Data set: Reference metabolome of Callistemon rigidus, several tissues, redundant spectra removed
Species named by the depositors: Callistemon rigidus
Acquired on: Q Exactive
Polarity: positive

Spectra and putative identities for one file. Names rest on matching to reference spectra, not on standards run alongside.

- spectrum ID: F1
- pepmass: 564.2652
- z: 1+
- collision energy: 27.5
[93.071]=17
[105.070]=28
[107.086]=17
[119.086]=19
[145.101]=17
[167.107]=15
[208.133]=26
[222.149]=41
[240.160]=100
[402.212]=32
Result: Ion formula probably C25H42NO13+. (p = 0.86).
Peak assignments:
- 93.071 C7H9+
- 105.070 C8H9+
- 107.086 C8H11+
- 119.086 C9H11+
- 145.101 C11H13+
- 167.107 C10H15O2+
- 208.133 C12H18NO2+
- 222.149 C13H20NO2+
- 240.160 C13H22NO3+
- 402.212 C19H32NO8+ loss of C6H10O5

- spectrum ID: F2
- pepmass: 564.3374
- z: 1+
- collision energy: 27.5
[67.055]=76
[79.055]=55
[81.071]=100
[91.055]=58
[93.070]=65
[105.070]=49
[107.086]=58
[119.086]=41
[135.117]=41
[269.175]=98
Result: C27H50NO11+; most likely C27H46O11 as [M+NH4]+. No structure assigned. (p = 0.94).
Peak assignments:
- 67.055 C5H7+
- 79.055 C6H7+
- 81.071 C6H9+
- 91.055 C7H7+
- 93.070 C7H9+
- 105.070 C8H9+
- 107.086 C8H11+
- 119.086 C9H11+
- 135.117 C10H15+
- 269.175 C15H25O4+

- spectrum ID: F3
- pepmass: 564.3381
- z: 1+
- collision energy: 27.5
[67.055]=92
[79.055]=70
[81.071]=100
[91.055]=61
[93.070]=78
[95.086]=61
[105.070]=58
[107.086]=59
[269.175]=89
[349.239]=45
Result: C27H50NO11+; most likely C27H46O11 as [M+NH4]+. No structure assigned. (p = 0.94).
Peak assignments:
- 67.055 C5H7+
- 79.055 C6H7+
- 81.071 C6H9+
- 91.055 C7H7+
- 93.070 C7H9+
- 95.086 C7H11+
- 105.070 C8H9+
- 107.086 C8H11+
- 269.175 C15H25O4+

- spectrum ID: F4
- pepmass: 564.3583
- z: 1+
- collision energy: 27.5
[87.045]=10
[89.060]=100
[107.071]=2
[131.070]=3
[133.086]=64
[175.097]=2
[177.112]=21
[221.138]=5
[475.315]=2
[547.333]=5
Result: dodecaethylene glycol, C24H50O13, [M+NH4]+, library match (level 2). SMILES OCCOCCOCCOCCOCCOCCOCCOCCOCCOCCOCCOCCO. Belongs to Organic oxygen compounds > Organooxygen compounds.
Peak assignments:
- 87.045 C4H7O2+
- 89.060 C4H9O2+ from *CCOCCO
- 131.070 C6H11O3+
- 133.086 C6H13O3+ from *CCOCCOCCO
- 175.097 C8H15O4+
- 177.112 C8H17O4+ from *CCOCCOCCOCCO
- 221.138 C10H21O5+ from *CCOCCOCCOCCOCCO
- 547.333 C24H51O13+ loss of NH3

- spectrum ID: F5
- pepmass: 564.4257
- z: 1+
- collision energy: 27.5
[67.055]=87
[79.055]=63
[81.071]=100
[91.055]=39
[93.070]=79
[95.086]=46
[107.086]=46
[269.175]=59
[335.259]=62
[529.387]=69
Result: C33H58NO6+; most likely C33H54O6 as [M+NH4]+. No structure assigned. (p = 0.99).
Peak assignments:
- 67.055 C5H7+
- 79.055 C6H7+
- 81.071 C6H9+
- 91.055 C7H7+
- 93.070 C7H9+
- 95.086 C7H11+
- 107.086 C8H11+
- 269.175 C15H25O4+
- 335.259 C21H35O3+

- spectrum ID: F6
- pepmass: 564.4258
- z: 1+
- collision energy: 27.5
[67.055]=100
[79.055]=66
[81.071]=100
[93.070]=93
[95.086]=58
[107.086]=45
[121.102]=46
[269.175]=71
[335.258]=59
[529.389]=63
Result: C33H58NO6+; most likely C33H54O6 as [M+NH4]+. No structure assigned. (p = 0.98).
Peak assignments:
- 67.055 C5H7+
- 79.055 C6H7+
- 81.071 C6H9+
- 93.070 C7H9+
- 95.086 C7H11+
- 107.086 C8H11+
- 121.102 C9H13+
- 269.175 C15H25O4+
- 335.258 C21H35O3+
- 529.389 C33H53O5+ loss of H2O + NH3

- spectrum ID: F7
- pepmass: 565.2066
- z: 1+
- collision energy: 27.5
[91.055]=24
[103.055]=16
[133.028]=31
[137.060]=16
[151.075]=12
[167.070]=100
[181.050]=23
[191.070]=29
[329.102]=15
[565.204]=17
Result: The ion is C31H33O10+. (p = 0.93).
Peak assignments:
- 91.055 C7H7+
- 103.055 C8H7+
- 133.028 C8H5O2+
- 137.060 C8H9O2+
- 151.075 C9H11O2+
- 167.070 C9H11O3+
- 181.050 C9H9O4+
- 191.070 C11H11O3+
- 329.102 C18H17O6+
- 565.204 C31H33O10+ precursor

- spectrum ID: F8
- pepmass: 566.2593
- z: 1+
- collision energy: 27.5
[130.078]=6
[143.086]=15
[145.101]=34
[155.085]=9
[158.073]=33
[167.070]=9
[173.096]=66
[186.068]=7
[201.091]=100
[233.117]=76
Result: C28H40NO11+; most likely C28H36O11 as [M+NH4]+. No structure assigned. Class: Lignan glycosides. (p = 0.99).
Peak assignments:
- 143.086 C11H11+
- 145.101 C11H13+
- 155.085 C12H11+
- 158.073 C11H10O+•
- 167.070 C9H11O3+
- 173.096 C12H13O+
- 201.091 C13H13O2+
- 233.117 C14H17O3+
